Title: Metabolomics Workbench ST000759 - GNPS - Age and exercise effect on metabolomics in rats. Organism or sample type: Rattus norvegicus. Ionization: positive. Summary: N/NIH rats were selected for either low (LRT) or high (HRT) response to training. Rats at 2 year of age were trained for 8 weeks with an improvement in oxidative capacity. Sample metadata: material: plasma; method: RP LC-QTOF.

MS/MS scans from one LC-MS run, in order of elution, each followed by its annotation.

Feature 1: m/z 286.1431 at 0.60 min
286.145; 100.0 = precursor
201.055; 71.1 = C12H9O3+ (*C(=O)C=CC=Cc1ccc2c(c1)OCO2)
115.055; 17.3 = C9H7+
135.045; 13.5 = C8H7O2+
143.049; 12.5 = C10H7O+
171.045; 9.6 = C11H7O2+
159.045; 3.5 = C10H7O2+
173.059; 3.1 = C11H9O2+ (*C=CC=Cc1ccc2c(c1)OCO2)
ID: Neutral formula C17H19NO3 ([M+H]+); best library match Piperine, SMILES O=C(C=CC=Cc1ccc2c(c1)OCO2)N1CCCCC1. Stereochemistry is not determined. (Alkaloids and derivatives)

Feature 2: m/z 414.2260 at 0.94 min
397.200; 100.0 = C24H29O5+ (loss of NH3)
119.086; 78.9 = C9H11+
414.227; 54.6 = precursor
263.127; 43.8 = C15H19O4+
135.081; 17.4 = C9H11O+
133.065; 8.5 = C9H9O+
247.129; 7.4
88.114; 6.1
107.085; 5.4 = C8H11+
129.054; 4.3
217.123; 4.3 = C14H17O2+
159.118; 3.7
187.111; 3.3
ID: Ion formula C24H32NO5+; adduct and structure open. Confidence 0.99.

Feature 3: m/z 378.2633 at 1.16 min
100.113; 100.0 = C6H14N+
378.264; 63.6 = precursor
83.087; 10.6 = C6H11+
279.094; 8.9
257.971; 8.1
256.964; 6.3
55.057; 3.6
ID: Likely formula C22H35NO4 ([M+H]+, ion C22H36NO4+). Class: Benzene and substituted derivatives. Confidence 0.94.

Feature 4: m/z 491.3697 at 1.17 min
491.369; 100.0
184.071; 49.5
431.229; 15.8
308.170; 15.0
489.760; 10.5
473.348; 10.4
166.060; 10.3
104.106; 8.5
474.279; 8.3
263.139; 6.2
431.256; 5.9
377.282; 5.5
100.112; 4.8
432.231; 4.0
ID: Unassigned.

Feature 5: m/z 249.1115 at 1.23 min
133.065; 100.0 = C9H9O+
249.114; 17.9 = precursor
105.071; 16.1 = C8H9+
79.057; 5.9
77.038; 4.9 = C6H5+
ID: Ion formula C14H17O4+; adduct and structure open. Confidence 1.00.

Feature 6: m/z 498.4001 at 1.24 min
498.399; 100.0 = precursor
327.204; 39.1 = C14H31O8+
481.368; 21.2
133.086; 13.3 = C6H13O3+
463.352; 8.5
177.112; 6.3 = C8H17O4+
102.128; 5.8
89.061; 5.7 = C4H9O2+
372.964; 5.0
186.086; 5.0
445.368; 3.7
100.112; 3.6
399.248; 2.6
221.136; 2.6
ID: Likely formula C25H52O8 ([M+NH4]+, ion C25H56NO8+). Class: Organooxygen compounds. Confidence 0.93.
Possible structures for C25H52O8 [M+NH4]+ (probability): CCCCCCCCCCCOCCOCCOCCOCCOCCOCCOCCO: 0.30; CCCCCCCCCC(C)OCCOCCOCCOCCOCCOCCOCCO (in silico): 0.06; not listed: 0.64

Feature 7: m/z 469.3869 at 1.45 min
469.389; 100.0 = precursor
415.356; 69.1 = C28H47O2+ (loss of 3 H2O)
433.367; 66.4 = C28H49O3+ (loss of 2 H2O)
349.166; 15.5
291.232; 14.1
367.359; 10.5 = C24H47O2+
451.378; 10.3 = C28H51O4+ (loss of H2O)
397.347; 9.7 = C28H45O+ (loss of H8O4)
349.348; 7.1 = C24H45O+
405.373; 4.2 = C27H49O2+ (loss of CH2O2 + H2O)
309.241; 3.4 = C19H33O3+
331.334; 2.9
327.255; 2.1
263.235; 2.1
ID: Likely formula C28H52O5 ([M+H]+, ion C28H53O5+). Confidence 0.87.

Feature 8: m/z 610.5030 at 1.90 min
575.466; 100.0 = C36H63O5+ (loss of H2O + NH3)
593.478; 58.7 = C36H65O6+ (loss of NH3)
557.458; 42.4 = C36H61O4+ (loss of 2 H2O + NH3)
610.506; 31.8 = precursor
511.360; 27.5
523.360; 23.7
279.232; 15.4 = C18H31O2+
435.352; 13.4
510.360; 11.5
539.450; 9.8 = C36H59O3+ (loss of H9NO3)
548.305; 8.9
403.359; 7.8 = C27H47O2+
521.429; 4.7
389.341; 4.4 = C26H45O2+
ID: Likely formula C36H64O6 ([M+NH4]+, ion C36H68NO6+). Confidence 0.97.

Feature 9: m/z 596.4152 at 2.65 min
596.419; 100.0 = precursor
403.358; 75.0 = C27H47O2+
561.487; 36.8
543.371; 21.5 = C33H51O6+ (loss of 2 H2O + NH3)
137.059; 18.6
543.476; 14.8
468.357; 11.6 = C23H50NO8+
579.489; 7.7
578.504; 6.7
525.473; 5.8
561.141; 4.5
279.233; 3.6 = C18H31O2+
560.510; 3.6
161.063; 3.4
ID: Likely formula C33H54O8 ([M+NH4]+, ion C33H58NO8+). Confidence 0.96.

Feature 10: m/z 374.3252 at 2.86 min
357.301; 100.0 = C21H41O4+ (loss of NH3)
339.288; 84.4 = C21H39O3+ (loss of H2O + NH3)
265.253; 59.6 = C18H33O+
374.324; 36.0 = precursor
247.242; 26.4 = C18H31+
283.265; 8.2 = C18H35O2+ (loss of C3H9NO2)
135.116; 8.1 = C10H15+
121.102; 8.1 = C9H13+
88.113; 6.5
83.086; 4.8 = C6H11+
95.086; 4.4 = C7H11+
109.101; 3.8
81.072; 3.8
357.197; 3.4
ID: Ion formula C21H44NO4+; adduct and structure open. Class: Glycerolipids. Confidence 1.00.

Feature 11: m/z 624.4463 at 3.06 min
431.387; 100.0 = C29H51O2+
624.444; 62.5 = precursor
165.090; 36.6 = C10H13O2+
607.417; 10.9
ID: Likely formula C35H58O8 ([M+NH4]+, ion C35H62NO8+). Class: Prenol lipids. Confidence 1.00.
Possible structures for C35H58O8 [M+NH4]+ (probability): Cc1c(C)c2c(c(C)c1OC1OC(C(=O)O)C(O)C(O)C1O)CCC(C)(CCCC(C)CCCC(C)CCCC(C)C)O2 (in silico): 0.23; not listed: 0.77

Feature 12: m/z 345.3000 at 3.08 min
327.289; 100.0 = C20H39O3+ (loss of H2O)
345.302; 33.9 = precursor
253.253; 21.0 = C17H33O+ (loss of C3H8O3)
328.083; 19.6
328.018; 6.7
271.268; 5.5
109.102; 4.3 = C8H13+
95.086; 4.3 = C7H11+
98.983; 4.1
57.072; 4.0
71.089; 3.6
85.102; 3.5
137.131; 3.1
ID: Ion formula C20H41O4+; adduct and structure open. Another ion of the same compound would help confirm this. Confidence 0.97.

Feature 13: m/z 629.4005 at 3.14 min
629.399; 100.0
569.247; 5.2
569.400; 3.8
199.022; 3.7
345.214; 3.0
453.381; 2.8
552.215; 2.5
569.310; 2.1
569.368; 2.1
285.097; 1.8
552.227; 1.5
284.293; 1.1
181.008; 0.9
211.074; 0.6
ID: Not annotated.

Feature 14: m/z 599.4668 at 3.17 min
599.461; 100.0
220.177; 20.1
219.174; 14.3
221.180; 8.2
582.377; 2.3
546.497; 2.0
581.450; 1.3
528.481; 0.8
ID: No confident match or formula.

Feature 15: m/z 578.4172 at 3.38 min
578.418; 100.0 = precursor
184.073; 17.9 = C5H15NO4P+
560.459; 7.1
560.494; 4.3
104.108; 4.1 = C5H14NO+
560.414; 2.5
576.573; 2.1
543.194; 2.0
395.362; 1.7
560.369; 1.5
560.394; 1.5
511.188; 1.5
430.383; 1.3
189.085; 1.2
ID: [M+H]+ of LPC 22:1, C30H60NO7P (rule-based lipid annotation).

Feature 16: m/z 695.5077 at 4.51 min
695.508; 100.0 = precursor
636.438; 29.5 = C34H64NNaO6P+ (loss of C3H9N)
512.444; 16.1
580.539; 13.0
74.099; 1.0
ID: Lipid SM 32:2;O2 (C37H73N2O6P, [M+Na]+); chains and positions are not fixed. Confidence 0.96.

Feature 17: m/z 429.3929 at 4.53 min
411.383; 100.0 = C26H51O3+ (loss of H2O)
109.102; 56.2 = C8H13+
393.375; 53.0 = C26H49O2+ (loss of 2 H2O)
127.112; 12.6 = C8H15O+
267.266; 7.8
180.002; 6.9
180.996; 6.8
67.055; 5.5 = C5H7+
166.980; 4.3
249.061; 3.8
165.092; 3.3
ID: Likely formula C26H52O4 ([M+H]+, ion C26H53O4+). Class: Fatty Acyls. Confidence 0.99.

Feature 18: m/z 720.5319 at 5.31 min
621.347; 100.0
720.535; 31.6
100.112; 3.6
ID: Unassigned.

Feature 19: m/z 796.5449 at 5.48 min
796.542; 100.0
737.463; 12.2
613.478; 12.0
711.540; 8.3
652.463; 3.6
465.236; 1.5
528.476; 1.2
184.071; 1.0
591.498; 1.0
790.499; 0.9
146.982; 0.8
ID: Unassigned.

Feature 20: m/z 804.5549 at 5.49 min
804.552; 100.0 = precursor
184.073; 18.9 = C5H15NO4P+
414.269; 1.6
413.265; 1.4 = C19H42O7P+
621.482; 1.0
745.460; 0.9
ID: [M+H]+ of PC 38:7, C46H78NO8P (rule-based lipid annotation).

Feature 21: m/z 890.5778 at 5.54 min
613.515; 100.0
890.574; 35.3 = precursor
873.552; 18.8 = C46H82O13P+ (loss of NH3)
327.285; 5.2
832.565; 5.0
ID: PI 37:4, C46H81O13P, [M+NH4]+; phosphatidylinositol by its class-specific fragments.

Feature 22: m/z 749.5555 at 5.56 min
749.558; 100.0 = precursor
690.483; 24.8 = C38H70NNaO6P+ (loss of C3H9N)
566.493; 14.6
184.073; 1.9
339.294; 0.8
747.155; 0.8
ID: Likely formula C41H79N2O6P ([M+Na]+, ion C41H79N2NaO6P+). Class: Sphingolipids. Confidence 0.99.

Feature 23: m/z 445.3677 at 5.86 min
445.368; 100.0 = precursor
139.076; 11.3 = C8H11O2+
307.300; 11.3 = C21H39O+
427.357; 7.7 = C29H47O2+ (loss of H2O)
417.372; 7.7 = C28H49O2+ (loss of CO)
289.289; 7.2 = C21H37+
193.087; 4.7 = C11H13O3+
165.088; 3.3
163.147; 2.5
135.117; 2.1 = C10H15+
149.133; 2.1 = C11H17+
221.121; 2.0
385.343; 1.9
165.053; 1.8
ID: Ion formula C29H49O3+; adduct and structure open. Confidence 0.98.

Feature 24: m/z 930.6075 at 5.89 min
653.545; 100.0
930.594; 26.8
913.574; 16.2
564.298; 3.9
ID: Likely formula C49H85O13P ([M+NH4]+, ion C49H89NO13P+). Class: Glycerophospholipids. Confidence 1.00.

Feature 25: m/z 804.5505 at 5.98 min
804.549; 100.0 = precursor
745.477; 17.3 = C41H71NaO8P+ (loss of C3H9N)
621.484; 14.7
599.503; 2.9
146.982; 1.4 = C2H5NaO4P+
184.073; 0.8
801.987; 0.5
ID: Likely formula C44H80NO8P ([M+Na]+, ion C44H80NNaO8P+). Class: Glycerophospholipids. Confidence 0.92.

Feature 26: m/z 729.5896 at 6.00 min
729.588; 100.0 = precursor
184.073; 79.5 = C5H15NO4P+
711.579; 11.4 = C41H80N2O5P+ (loss of H2O)
125.001; 6.8 = C2H6O4P+
727.263; 4.5
86.098; 2.8
ID: sphingomyelin; SM 36:2;O2; C41H81N2O6P; [M+H]+. Sum composition; the individual chains are not resolved.

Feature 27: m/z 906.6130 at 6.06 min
629.550; 100.0 = C41H73O4+
807.568; 30.2
806.568; 20.1
889.580; 14.1 = C47H86O13P+ (loss of NH3)
906.620; 8.5 = precursor
862.528; 5.3
184.075; 4.2 = C12H10NO+
846.524; 4.2
ID: Ion formula C47H89NO13P+; adduct and structure open. Class: Glycerophospholipids. Confidence 1.00.

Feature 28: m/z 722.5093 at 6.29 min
722.512; 100.0 = precursor
359.260; 25.6 = C23H35O3+
364.263; 14.4
581.491; 9.9
184.073; 3.0 = C5H15NO4P+
482.271; 1.5 = C25H41NO6P+
279.270; 1.4 = C19H35O+
266.284; 1.3 = C18H36N+
704.498; 1.1
361.274; 1.1 = C23H37O3+
201.165; 0.8
438.297; 0.8
362.244; 0.8
ID: Ion formula C41H73NO7P+; adduct and structure open. Class: Glycerophospholipids. Confidence 1.00.

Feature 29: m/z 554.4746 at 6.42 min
519.443; 100.0 = C33H59O4+ (loss of H2O + NH3)
554.482; 25.5 = precursor
257.213; 19.5 = C15H29O3+
337.274; 15.6 = C21H37O3+
537.456; 4.9 = C33H61O5+ (loss of NH3)
ID: Likely formula C33H60O5 ([M+NH4]+, ion C33H64NO5+). Class: Glycerolipids. Confidence 0.98.

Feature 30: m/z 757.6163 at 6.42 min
184.074; 100.0 = C5H15NO4P+
185.077; 7.6
739.595; 4.1
ID: Likely formula C43H85N2O6P ([M+H]+, ion C43H86N2O6P+). Class: Sphingolipids. Confidence 0.93.

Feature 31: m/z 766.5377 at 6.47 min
184.074; 100.0 = C5H15NO4P+
625.519; 50.9
526.329; 6.1 = C28H49NO6P+
339.291; 4.4 = C21H39O3+
764.126; 3.7
125.000; 3.2
ID: Ion formula C43H77NO8P+; adduct and structure open. Class: Glycerophospholipids. Confidence 1.00.

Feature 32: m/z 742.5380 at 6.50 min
601.520; 100.0 = C39H69O4+
184.074; 29.4 = C5H15NO4P+
ID: Ion formula C41H77NO8P+; adduct and structure open. Class: Glycerophospholipids. Confidence 0.98.

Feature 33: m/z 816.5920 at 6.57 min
816.590; 100.0 = precursor
184.073; 16.9 = C5H15NO4P+
758.568; 14.4 = C46H79O6P+•
757.505; 1.4
756.551; 0.8
550.337; 0.5
ID: ether phosphatidylcholine; PC O-40:8; C48H82NO7P; [M+H]+. Only the total of carbons and double bonds is known.
